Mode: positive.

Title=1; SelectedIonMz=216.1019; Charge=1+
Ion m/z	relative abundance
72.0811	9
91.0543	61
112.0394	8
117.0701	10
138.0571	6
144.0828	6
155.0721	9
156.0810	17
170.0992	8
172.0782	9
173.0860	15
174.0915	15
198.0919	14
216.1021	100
Ion formula C13H14NO2+; adduct and structure open. Confidence 0.99. Eluted at 183 s.
Fragment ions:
91.0543: C7H7+
112.0394: C5H6NO2+
117.0701: C9H9+
155.0721: C11H9N+•
156.0810: C11H10N+
174.0915: C11H12NO+
198.0919: C13H12NO+
216.1021: C13H14NO2+ (precursor)

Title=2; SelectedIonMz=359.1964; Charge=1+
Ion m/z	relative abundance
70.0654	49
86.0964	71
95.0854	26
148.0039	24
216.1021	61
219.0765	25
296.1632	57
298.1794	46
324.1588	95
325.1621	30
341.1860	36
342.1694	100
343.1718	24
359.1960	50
Ion formula C20H27N2O4+; adduct and structure open. Confidence 0.98. Eluted at 184 s.
Fragment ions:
70.0654: C4H8N+
86.0964: C5H12N+
95.0854: C7H11+
216.1021: C13H14NO2+
219.0765: C11H11N2O3+
296.1632: C19H22NO2+
298.1794: C19H24NO2+
324.1588: C20H22NO3+
341.1860: C20H25N2O3+
342.1694: C20H24NO4+
359.1960: C20H27N2O4+ (precursor)

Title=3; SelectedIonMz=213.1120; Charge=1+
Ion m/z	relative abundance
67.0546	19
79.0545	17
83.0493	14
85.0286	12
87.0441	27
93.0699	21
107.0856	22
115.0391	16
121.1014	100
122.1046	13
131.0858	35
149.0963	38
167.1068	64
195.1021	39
Ion formula C11H17O4+; adduct and structure open. Confidence 1.00. Eluted at 185 s.
Fragment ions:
67.0546: C5H7+
79.0545: C6H7+
83.0493: C5H7O+
85.0286: C4H5O2+
87.0441: C4H7O2+
93.0699: C7H9+
107.0856: C8H11+
115.0391: C5H7O3+
121.1014: C9H13+
131.0858: C10H11+
149.0963: C10H13O+
167.1068: C10H15O2+
195.1021: C11H15O3+

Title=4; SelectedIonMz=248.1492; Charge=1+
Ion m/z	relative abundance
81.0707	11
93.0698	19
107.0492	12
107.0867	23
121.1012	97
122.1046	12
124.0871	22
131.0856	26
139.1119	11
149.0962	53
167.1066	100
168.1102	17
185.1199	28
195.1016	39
Ion C11H22NO5+, likely [M+NH4]+ of C11H18O5; structure open. Confidence 0.98. Eluted at 185 s.
Fragment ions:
81.0707: C6H9+
93.0698: C7H9+
107.0492: C7H7O+
121.1012: C9H13+
131.0856: C10H11+
139.1119: C9H15O+
149.0962: C10H13O+
167.1066: C10H15O2+
195.1016: C11H15O3+

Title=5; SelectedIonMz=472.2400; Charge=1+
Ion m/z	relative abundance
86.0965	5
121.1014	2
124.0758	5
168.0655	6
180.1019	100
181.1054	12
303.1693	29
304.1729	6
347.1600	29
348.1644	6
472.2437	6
Unknown. Eluted at 194 s.

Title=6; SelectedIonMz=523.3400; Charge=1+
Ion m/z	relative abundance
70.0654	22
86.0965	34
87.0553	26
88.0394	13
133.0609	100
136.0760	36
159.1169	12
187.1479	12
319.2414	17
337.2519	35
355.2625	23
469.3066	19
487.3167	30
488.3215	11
Ion C28H47N2O7+, likely [M+H]+ of C28H46N2O7; structure open. Class: Steroids and steroid derivatives. Confidence 0.96. Eluted at 195 s.
Fragment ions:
70.0654: C4H8N+
86.0965: C5H12N+
87.0553: C3H7N2O+
88.0394: C3H6NO2+
133.0609: C4H9N2O3+
136.0760: C8H10NO+
159.1169: C12H15+
187.1479: C14H19+
355.2625: C24H35O2+
469.3066: C28H41N2O4+
487.3167: C28H43N2O5+

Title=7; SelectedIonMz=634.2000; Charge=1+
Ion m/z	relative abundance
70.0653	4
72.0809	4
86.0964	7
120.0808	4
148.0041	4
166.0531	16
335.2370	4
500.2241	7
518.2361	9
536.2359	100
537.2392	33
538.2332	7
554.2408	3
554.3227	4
No annotation. Eluted at 195 s.

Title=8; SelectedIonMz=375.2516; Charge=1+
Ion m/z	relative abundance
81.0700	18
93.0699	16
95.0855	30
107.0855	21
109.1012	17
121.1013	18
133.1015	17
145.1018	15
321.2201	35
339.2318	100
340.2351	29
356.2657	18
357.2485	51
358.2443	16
Ion formula C23H35O4+; adduct and structure open. Confidence 0.99. Eluted at 198 s.
Fragment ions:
81.0700: C6H9+
93.0699: C7H9+
95.0855: C7H11+
107.0855: C8H11+
109.1012: C8H13+
121.1013: C9H13+
133.1015: C10H13+
145.1018: C11H13+
321.2201: C23H29O+
339.2318: C23H31O2+
Chance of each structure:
Calcitroate, C=C1C(=CC=C2CCCC3(C)C2CCC3C(C)CC(=O)O)CC(O)CC1O as [M+H]+: 0.10
CC(CC(=O)O)C1CCC2C3C(O)CC4CC(=O)CCC4(C)C3CC(O)C12C as [M+H-H2O]+: 0.08
Digitoxigenin, CC12CCC(O)CC1CCC1C2CCC2(C)C(C3=CC(=O)OC3)CCC12O as [M+H]+: 0.06
none of these: 0.76

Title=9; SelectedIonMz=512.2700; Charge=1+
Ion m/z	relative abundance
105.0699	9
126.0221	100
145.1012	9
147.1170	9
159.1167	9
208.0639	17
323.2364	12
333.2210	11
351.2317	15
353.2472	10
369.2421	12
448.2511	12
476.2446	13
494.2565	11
Ion C26H42NO7S+, likely [M+H]+ of C26H41NO7S; structure open. Class: Steroids and steroid derivatives. Confidence 0.82. Eluted at 203 s.
Fragment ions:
105.0699: C8H9+
126.0221: C2H8NO3S+
145.1012: C11H13+
147.1170: C11H15+
159.1167: C12H15+
208.0639: C7H14NO4S+
323.2364: C23H31O+
333.2210: C24H29O+
351.2317: C24H31O2+
353.2472: C24H33O2+
369.2421: C24H33O3+
448.2511: C25H38NO4S+
476.2446: C26H38NO5S+
494.2565: C26H40NO6S+

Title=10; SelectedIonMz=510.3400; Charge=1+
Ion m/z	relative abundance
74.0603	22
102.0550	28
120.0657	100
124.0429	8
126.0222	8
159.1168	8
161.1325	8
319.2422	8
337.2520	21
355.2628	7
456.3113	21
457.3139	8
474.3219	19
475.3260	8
Ion C28H48NO7+, likely [M+H]+ of C28H47NO7; structure open. Confidence 0.92. Eluted at 208 s.
Fragment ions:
74.0603: C3H8NO+
102.0550: C4H8NO2+
120.0657: C4H10NO3+
159.1168: C12H15+
161.1325: C12H17+
456.3113: C28H42NO4+
474.3219: C28H44NO5+
Chance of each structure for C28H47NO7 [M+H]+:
Thr-bMCA, CC(O)C(NC(=O)CCC(C)C1CCC2C3C(O)C(O)C4CC(O)CCC4(C)C3CCC12C)C(=O)O (in silico): 0.04
Thr-CA, CC(O)C(NC(=O)CCC(C)C1CCC2C3C(O)CC4CC(O)CCC4(C)C3CC(O)C12C)C(=O)O: 0.03
CC(CCC(=O)NC(CCO)C(=O)O)C1CCC2C3C(O)C(O)C4CC(O)CCC4(C)C3CCC12C (in silico): 0.03
none of these: 0.90

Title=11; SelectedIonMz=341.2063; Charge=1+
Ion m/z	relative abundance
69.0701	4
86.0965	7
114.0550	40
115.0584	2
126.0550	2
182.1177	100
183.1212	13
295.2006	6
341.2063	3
Ion C17H29N2O5+, likely [M+H]+ of C17H28N2O5; structure open. Class: Carboxylic acids and derivatives. Confidence 0.87. Eluted at 210 s.
Fragment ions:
86.0965: C5H12N+
114.0550: C5H8NO2+
182.1177: C10H16NO2+
295.2006: C16H27N2O3+
341.2063: C17H29N2O5+ (precursor)

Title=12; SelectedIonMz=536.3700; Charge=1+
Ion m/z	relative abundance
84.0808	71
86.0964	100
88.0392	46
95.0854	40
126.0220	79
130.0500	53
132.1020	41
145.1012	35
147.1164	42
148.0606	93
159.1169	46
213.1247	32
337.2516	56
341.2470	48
Unassigned. Eluted at 211 s.

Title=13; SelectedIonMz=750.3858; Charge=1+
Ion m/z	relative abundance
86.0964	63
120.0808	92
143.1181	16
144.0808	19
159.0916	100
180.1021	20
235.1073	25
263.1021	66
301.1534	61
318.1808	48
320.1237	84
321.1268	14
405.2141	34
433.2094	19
Ion C38H52N7O9+, likely [M+H]+ of C38H51N7O9; structure open. Class: Polypeptides. Confidence 0.96. Eluted at 213 s.
Fragment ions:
86.0964: C5H12N+
120.0808: C8H10N+
143.1181: C7H15N2O+
144.0808: C10H10N+
159.0916: C10H11N2+
180.1021: C10H14NO2+
235.1073: C12H15N2O3+
263.1021: C13H15N2O4+
318.1808: C17H24N3O3+

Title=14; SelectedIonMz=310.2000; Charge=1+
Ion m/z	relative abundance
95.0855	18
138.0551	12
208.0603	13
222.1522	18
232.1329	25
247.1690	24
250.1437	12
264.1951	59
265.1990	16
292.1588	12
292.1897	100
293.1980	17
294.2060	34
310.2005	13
Ion formula C17H28NO4+; adduct and structure open. Confidence 0.92. Eluted at 217 s.
Fragment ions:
95.0855: C7H11+
138.0551: C7H8NO2+
232.1329: C14H18NO2+
247.1690: C16H23O2+
250.1437: C14H20NO3+
264.1951: C16H26NO2+
292.1897: C17H26NO3+
293.1980: C17H27NO3+•
310.2005: C17H28NO4+ (precursor)

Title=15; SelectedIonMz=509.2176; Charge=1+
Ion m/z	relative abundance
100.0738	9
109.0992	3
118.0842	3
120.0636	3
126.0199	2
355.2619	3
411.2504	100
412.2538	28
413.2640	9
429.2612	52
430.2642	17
Ion C24H38NaO8S+, likely [M+Na]+ of C24H38O8S; structure open. Class: Steroids and steroid derivatives. Confidence 0.97. Eluted at 223 s.
Fragment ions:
411.2504: C24H36NaO4+
413.2640: C24H38NaO4+
429.2612: C24H38NaO5+
Chance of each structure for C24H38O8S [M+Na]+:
CC(CCC(=O)O)C1CCC2C3C(O)CC4CC(OS(=O)(=O)O)CCC4(C)C3CC(=O)C12C (in silico): 0.13
CC(CCC(=O)O)C1CCC2C3C(OS(=O)(=O)O)CC4CC(=O)CCC4(C)C3CC(O)C12C: 0.13
CC(CCC(=O)O)C1CCC2C3C(=O)CC4CC(O)CCC4(C)C3CC(OS(=O)(=O)O)C12C (in silico): 0.03
none of these: 0.71

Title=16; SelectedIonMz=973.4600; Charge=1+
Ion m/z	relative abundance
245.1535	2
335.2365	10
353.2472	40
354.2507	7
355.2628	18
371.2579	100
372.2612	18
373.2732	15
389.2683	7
Ion formula C48H77O16S2+; adduct and structure open. Class: Steroids and steroid derivatives. Another ion of the same compound would help confirm this. Confidence 0.93. Eluted at 223 s.
Fragment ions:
335.2365: C24H31O+
353.2472: C24H33O2+
355.2628: C24H35O2+
371.2579: C24H35O3+
373.2732: C24H37O3+
389.2683: C24H37O4+

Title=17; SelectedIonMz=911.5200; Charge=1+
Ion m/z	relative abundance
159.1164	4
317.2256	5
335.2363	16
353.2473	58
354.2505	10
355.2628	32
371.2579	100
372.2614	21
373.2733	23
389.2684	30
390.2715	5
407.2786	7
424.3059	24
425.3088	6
No confident match or formula. Eluted at 223 s.

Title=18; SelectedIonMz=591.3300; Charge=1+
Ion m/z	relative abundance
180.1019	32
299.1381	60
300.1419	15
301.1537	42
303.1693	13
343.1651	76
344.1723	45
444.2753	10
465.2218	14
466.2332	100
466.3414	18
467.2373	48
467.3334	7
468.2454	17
Not annotated. Eluted at 224 s.

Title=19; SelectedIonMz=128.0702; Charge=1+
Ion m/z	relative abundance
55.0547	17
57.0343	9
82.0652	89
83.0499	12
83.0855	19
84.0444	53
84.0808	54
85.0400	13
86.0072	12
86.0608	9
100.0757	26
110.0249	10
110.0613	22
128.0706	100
Ion formula C6H10NO2+; adduct and structure open. Confidence 0.97. Eluted at 226 s.
Fragment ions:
55.0547: C4H7+
57.0343: C3H5O+
82.0652: C5H8N+
83.0499: C5H7O+
84.0444: C4H6NO+
84.0808: C5H10N+
86.0608: C4H8NO+
100.0757: C5H10NO+
128.0706: C6H10NO2+ (precursor)

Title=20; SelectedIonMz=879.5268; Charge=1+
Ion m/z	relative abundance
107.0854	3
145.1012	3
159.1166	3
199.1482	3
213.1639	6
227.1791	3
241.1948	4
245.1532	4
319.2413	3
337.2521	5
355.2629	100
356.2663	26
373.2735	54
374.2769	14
No confident match or formula. Eluted at 226 s.

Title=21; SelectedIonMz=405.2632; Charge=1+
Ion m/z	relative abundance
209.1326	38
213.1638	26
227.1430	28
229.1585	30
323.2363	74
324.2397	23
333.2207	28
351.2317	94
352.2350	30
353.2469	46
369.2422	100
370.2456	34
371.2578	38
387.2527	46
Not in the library, but it fragments like 12-Ketolithocholic acid (CC(CCC(=O)O)C1CCC2C3CCC4CC(O)CCC4(C)C3CC(=O)C12C) offset by +13.9793 = +O -H2. Ion C24H37O5+, neutral C24H36O5. The scaffold is a hypothesis. Eluted at 231 s.
Fragment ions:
209.1326: C16H17+
213.1638: C16H21+
227.1430: C16H19O+
229.1585: C16H21O+
323.2363: C23H31O+
333.2207: C24H29O+
351.2317: C24H31O2+
369.2422: C24H33O3+
387.2527: C24H35O4+

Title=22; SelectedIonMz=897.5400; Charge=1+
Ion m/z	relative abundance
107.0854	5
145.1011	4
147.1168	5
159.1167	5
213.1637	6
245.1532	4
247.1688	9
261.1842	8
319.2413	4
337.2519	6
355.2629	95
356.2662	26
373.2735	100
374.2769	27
Unknown. Eluted at 232 s.

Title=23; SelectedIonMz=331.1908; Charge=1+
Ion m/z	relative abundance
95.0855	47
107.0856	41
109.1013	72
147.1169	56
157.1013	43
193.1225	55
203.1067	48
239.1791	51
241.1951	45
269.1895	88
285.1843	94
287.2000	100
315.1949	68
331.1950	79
No annotation. Eluted at 234 s.

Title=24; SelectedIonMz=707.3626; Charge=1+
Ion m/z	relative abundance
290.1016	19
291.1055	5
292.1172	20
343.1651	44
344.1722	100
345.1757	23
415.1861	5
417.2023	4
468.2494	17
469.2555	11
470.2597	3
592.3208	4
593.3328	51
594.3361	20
No confident match or formula. Eluted at 237 s.

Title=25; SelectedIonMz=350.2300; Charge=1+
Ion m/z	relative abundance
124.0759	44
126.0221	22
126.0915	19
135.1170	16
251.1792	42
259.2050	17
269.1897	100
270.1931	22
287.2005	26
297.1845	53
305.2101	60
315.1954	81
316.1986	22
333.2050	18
Ion formula C20H32NO4+; adduct and structure open. Confidence 1.00. Eluted at 241 s.
Fragment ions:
135.1170: C10H15+
251.1792: C19H23+
259.2050: C18H27O+
269.1897: C19H25O+
287.2005: C19H27O2+
297.1845: C20H25O2+
305.2101: C19H29O3+
315.1954: C20H27O3+
333.2050: C20H29O4+

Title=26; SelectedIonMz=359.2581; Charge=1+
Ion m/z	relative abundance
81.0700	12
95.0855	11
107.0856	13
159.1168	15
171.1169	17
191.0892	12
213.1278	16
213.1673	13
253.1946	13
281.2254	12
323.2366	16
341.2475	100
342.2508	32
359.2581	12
Ion formula C23H35O3+; adduct and structure open. Confidence 1.00. Eluted at 241 s.
Fragment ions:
81.0700: C6H9+
95.0855: C7H11+
107.0856: C8H11+
159.1168: C12H15+
171.1169: C13H15+
213.1278: C15H17O+
253.1946: C19H25+
281.2254: C21H29+
323.2366: C23H31O+
341.2475: C23H33O2+
359.2581: C23H35O3+ (precursor)

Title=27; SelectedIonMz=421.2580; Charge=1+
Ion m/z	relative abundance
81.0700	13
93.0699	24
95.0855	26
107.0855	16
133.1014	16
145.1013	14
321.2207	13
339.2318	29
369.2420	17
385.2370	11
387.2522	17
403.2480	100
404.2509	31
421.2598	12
Ion formula C24H37O6+; adduct and structure open. Class: Steroids and steroid derivatives. Confidence 0.98. Eluted at 247 s.
Fragment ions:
81.0700: C6H9+
93.0699: C7H9+
95.0855: C7H11+
107.0855: C8H11+
133.1014: C10H13+
145.1013: C11H13+
321.2207: C23H29O+
339.2318: C23H31O2+
385.2370: C24H33O4+
403.2480: C24H35O5+
421.2598: C24H37O6+ (precursor)

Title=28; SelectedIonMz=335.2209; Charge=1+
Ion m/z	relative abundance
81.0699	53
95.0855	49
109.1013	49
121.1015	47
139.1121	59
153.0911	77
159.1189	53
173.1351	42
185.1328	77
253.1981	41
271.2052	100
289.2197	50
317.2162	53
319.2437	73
Tentative: 7-hydroxy-1,4a-dimethyl-9-oxo-7-propan-2-yl-2,3,4,4b,5,6,10,10a-octahydrophenanthrene-1-carboxylic acid (C20H30O4, [M+H]+), C(C)(C)C1(O)C=C2C(=O)CC3C(C)(C(=O)O)CCCC3(C)C2CC1, or a close isomer. Eluted at 250 s.
Fragment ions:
81.0699: C6H9+
95.0855: C7H11+
109.1013: C8H13+
121.1015: C9H13+
139.1121: C9H15O+
153.0911: C9H13O2+
185.1328: C14H17+
271.2052: C19H27O+

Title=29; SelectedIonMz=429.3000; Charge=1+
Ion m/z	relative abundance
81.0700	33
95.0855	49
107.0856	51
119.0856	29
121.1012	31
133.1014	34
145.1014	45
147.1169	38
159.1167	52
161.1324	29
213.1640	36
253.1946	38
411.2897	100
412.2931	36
No confident match or formula. Eluted at 251 s.

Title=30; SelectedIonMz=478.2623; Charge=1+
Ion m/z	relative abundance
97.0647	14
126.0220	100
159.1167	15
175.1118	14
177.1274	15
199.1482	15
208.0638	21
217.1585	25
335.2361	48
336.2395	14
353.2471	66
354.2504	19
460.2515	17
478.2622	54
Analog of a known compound (CC(CCC(=O)NCCS(=O)(=O)O)C1CCC2C3C=CC4CC(=O)CCC4(C)C3CC(O)C12C); mass difference -18.0106, -H2O. Ion formula C26H40NO5S+. Treat the relationship as a lead only. Eluted at 254 s.
Fragment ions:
126.0220: C2H8NO3S+
159.1167: C12H15+
175.1118: C12H15O+
199.1482: C15H19+
208.0638: C7H14NO4S+
335.2361: C24H31O+
353.2471: C24H33O2+
460.2515: C26H38NO4S+
478.2622: C26H40NO5S+ (precursor)

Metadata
Organism: Mus musculus
MS platform: Q Exactive
Study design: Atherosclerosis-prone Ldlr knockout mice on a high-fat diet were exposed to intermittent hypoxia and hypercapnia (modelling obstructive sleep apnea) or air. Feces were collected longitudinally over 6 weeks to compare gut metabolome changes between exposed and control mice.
Health: healthy
Genotype: Ldlr knockout
Treatment: air (control)
Material: feces
Time: age 15 weeks
Medium: high-fat diet
Method: RPLC positive mode Q Exactive
Study: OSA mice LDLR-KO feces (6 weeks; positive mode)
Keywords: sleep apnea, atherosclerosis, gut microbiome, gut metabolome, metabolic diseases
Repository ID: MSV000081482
